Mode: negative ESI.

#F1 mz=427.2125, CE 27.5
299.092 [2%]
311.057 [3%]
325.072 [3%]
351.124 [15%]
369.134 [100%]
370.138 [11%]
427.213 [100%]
Likely formula C25H32O6 ([M-H]-, ion C25H31O6-). Confidence 0.97.
Ranked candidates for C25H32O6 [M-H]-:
0.15 CC(C)CC1C2=C(Oc3c(C(=O)C(C)C)c(O)cc(O)c31)C(C)(C)C(=O)C(C)(C)C2=O
0.06 CC(C)CC1C2=C(Oc3cc(O)c(C(=O)C(C)C)c(O)c31)C(C)(C)C(=O)C(C)(C)C2=O
0.05 Cc1c(O)c(C(=O)C(C)C)c2c(c1O)C(C(C)C)C1=C(O2)C(C)(C)C(=O)C(C)(C)C1=O
0.03 COc1cc(O)c2c(c1C(=O)C(C)C)OC1=C(C(=O)C(C)(C)C(=O)C1(C)C)C2C(C)C
0.71 none of these
Peaks:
369.134: C21H21O6- loss of C4H10
427.213: C25H31O6- (precursor)

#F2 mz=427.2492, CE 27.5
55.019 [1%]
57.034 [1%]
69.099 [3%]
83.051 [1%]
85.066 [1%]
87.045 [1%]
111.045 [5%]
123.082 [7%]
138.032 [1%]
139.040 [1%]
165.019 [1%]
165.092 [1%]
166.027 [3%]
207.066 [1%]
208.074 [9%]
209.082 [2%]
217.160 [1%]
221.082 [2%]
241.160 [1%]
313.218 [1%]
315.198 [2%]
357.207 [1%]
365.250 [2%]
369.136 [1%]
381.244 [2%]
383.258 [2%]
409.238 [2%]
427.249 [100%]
Ion formula C26H35O5-; adduct and structure open. Confidence 1.00.
Peaks:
55.019: C3H3O-
57.034: C3H5O-
83.051: C5H7O-
85.066: C5H9O-
87.045: C4H7O2-
111.045: C6H7O2-
123.082: C8H11O-
139.040: C7H7O3-
165.019: C8H5O4-
165.092: C10H13O2-
166.027: C8H6O4-•
207.066: C11H11O4-
208.074: C11H12O4-•
209.082: C11H13O4-
217.160: C15H21O-
221.082: C12H13O4-
241.160: C17H21O-
313.218: C21H29O2-
315.198: C20H27O3-
357.207: C22H29O4- loss of C4H6O
365.250: C25H33O2- loss of CH2O3
381.244: C25H33O3- loss of CH2O2
409.238: C26H33O4- loss of H2O
427.249: C26H35O5- (precursor)

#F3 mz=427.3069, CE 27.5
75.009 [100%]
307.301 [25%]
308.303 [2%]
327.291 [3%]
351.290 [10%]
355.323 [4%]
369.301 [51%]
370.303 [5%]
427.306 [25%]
Ion formula C24H43O6-; adduct and structure open. Confidence 0.99.
Peaks:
75.009: C2H3O3-
307.301: C21H39O-
351.290: C22H39O3- loss of C2H4O3
369.301: C22H41O4- loss of C2H2O2
427.306: C24H43O6- (precursor)

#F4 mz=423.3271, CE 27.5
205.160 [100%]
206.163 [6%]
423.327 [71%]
Ion formula C29H43O2-; adduct and structure open. Confidence 0.99.
Peaks:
205.160: C14H21O-
423.327: C29H43O2- (precursor)

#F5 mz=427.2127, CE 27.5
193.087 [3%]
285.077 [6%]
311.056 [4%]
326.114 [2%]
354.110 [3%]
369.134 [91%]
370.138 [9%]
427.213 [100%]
Likely formula C25H32O6 ([M-H]-, ion C25H31O6-). Confidence 0.98.
Ranked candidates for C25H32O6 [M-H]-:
0.15 CC(C)CC1C2=C(Oc3c(C(=O)C(C)C)c(O)cc(O)c31)C(C)(C)C(=O)C(C)(C)C2=O
0.06 CC(C)CC1C2=C(Oc3cc(O)c(C(=O)C(C)C)c(O)c31)C(C)(C)C(=O)C(C)(C)C2=O
0.05 Cc1c(O)c(C(=O)C(C)C)c2c(c1O)C(C(C)C)C1=C(O2)C(C)(C)C(=O)C(C)(C)C1=O
0.03 COc1cc(O)c2c(c1C(=O)C(C)C)OC1=C(C(=O)C(C)(C)C(=O)C1(C)C)C2C(C)C
0.71 none of these
Peaks:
285.077: C16H13O5-
369.134: C21H21O6- loss of C4H10
427.213: C25H31O6- (precursor)

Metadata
Species named by the depositors: Callistemon rigidus
Instrument: Q Exactive
Study: Reference metabolome of Callistemon rigidus, several tissues, redundant spectra removed
